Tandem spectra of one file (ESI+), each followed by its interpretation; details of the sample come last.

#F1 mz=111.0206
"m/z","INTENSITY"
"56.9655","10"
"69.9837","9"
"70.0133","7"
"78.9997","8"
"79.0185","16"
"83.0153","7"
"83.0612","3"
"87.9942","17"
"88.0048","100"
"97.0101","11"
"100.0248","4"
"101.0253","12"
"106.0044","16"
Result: Unassigned. Elutes at 155 s.

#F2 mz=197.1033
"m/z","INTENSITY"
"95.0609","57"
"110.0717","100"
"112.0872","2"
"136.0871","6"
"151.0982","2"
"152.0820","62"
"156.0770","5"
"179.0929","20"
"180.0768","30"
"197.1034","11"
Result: Ion formula C8H13N4O2+; adduct and structure open. Likely class: Carboxylic acids and derivatives. Elutes at 176 s.
Fragment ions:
95.0609 C5H7N2+ (C3H6N2O2 lost)
110.0717 C5H8N3+ (C3H5NO2 lost)
136.0871 C7H10N3+ (CH3NO2 lost)
152.0820 C7H10N3O+ (CH3NO lost)
156.0770 C6H10N3O2+ (C2H3N lost)
179.0929 C8H11N4O+ (H2O lost)
180.0768 C8H10N3O2+ (NH3 lost)
197.1034 C8H13N4O2+ (precursor)

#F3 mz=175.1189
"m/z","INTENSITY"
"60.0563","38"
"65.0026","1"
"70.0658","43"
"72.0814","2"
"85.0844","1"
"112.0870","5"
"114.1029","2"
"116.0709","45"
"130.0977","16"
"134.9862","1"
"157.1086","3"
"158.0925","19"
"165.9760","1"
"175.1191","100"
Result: [M+H]+, C6H14N4O2, N=C(N)NCCCC(N)C(=O)O, Arginine [level 2]. (Carboxylic acids and derivatives). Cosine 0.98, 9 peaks. Elutes at 176 s.
Fragment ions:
70.0658 C4H8N+ (C2H7N3O2 lost)
72.0814 C4H10N+ (C2H5N3O2 lost)
112.0870 C5H10N3+ (CH5NO2 lost)
114.1029 C5H12N3+ (CH3NO2 lost)
116.0709 C5H10NO2+ (*CCCC(N)C(=O)O)
130.0977 C5H12N3O+ (CH3NO lost)
157.1086 C6H13N4O+ (H2O lost)
158.0925 C6H12N3O2+ (NH3 lost)
175.1191 C6H15N4O2+ (precursor)

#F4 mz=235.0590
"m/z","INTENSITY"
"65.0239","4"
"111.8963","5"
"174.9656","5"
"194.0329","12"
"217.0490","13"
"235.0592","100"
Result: Ion formula C8H12KN4O2+; adduct and structure open. Another ion of the same compound would help confirm this. Elutes at 178 s.
Fragment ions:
194.0329 C6H9KN3O2+ (C2H3N lost)
217.0490 C8H10KN4O+ (H2O lost)
235.0592 C8H12KN4O2+ (precursor)

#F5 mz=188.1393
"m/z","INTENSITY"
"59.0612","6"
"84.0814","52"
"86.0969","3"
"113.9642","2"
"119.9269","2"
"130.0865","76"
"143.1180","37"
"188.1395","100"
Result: C8H17N3O2, seen as [M+H]+. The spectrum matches NIL, CC(N)=NCCCCC(N)C(=O)O (MSI level 2). Belongs to Carboxylic acids and derivatives. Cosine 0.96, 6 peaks. Elutes at 179 s.
Fragment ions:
59.0612 C2H7N2+ (C6H11NO2 lost)
84.0814 C5H10N+ (C3H8N2O2 lost)
86.0969 C5H12N+ (C3H6N2O2 lost)
130.0865 C6H12NO2+ (*CCCCC(N)C(=O)O)
143.1180 C7H15N2O+ (CH3NO lost)
188.1395 C8H18N3O2+ (precursor)

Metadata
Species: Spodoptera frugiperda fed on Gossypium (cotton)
MS platform: Q Exactive
Preparation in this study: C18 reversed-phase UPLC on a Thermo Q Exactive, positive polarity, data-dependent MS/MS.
Material: larval midgut content
Method: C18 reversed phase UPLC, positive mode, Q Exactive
Dataset: Massive Cotton pos gutcontent faeces
